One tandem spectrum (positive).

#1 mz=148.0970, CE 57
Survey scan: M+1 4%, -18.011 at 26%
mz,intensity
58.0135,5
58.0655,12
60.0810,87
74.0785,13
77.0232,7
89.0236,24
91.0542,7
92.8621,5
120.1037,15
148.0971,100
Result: Ion formula C6H14NO3+; adduct and structure open. Eluted at 7.9 min.
Annotated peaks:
- 58.0655 = C3H8N+ loss of C3H6O3
- 60.0810 = C3H10N+ loss of C3H4O3
- 77.0232 = C2H5O3+ loss of C4H9N
- 89.0236 = C3H5O3+ loss of C3H9N
- 148.0971 = C6H14NO3+ (precursor)

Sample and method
Source given for the study: Eggerthella lenta
Mass spectrometer: Thermo Q Exactive HF hybrid Orbitrap
This injection: strain: 2243; time point: TP3; chromatography: HILIC; ACQUITY UPLC BEH Amide (150 x 2.1mm,1.7um); arg group: HR; material: Bacterial culture supernatant
Project: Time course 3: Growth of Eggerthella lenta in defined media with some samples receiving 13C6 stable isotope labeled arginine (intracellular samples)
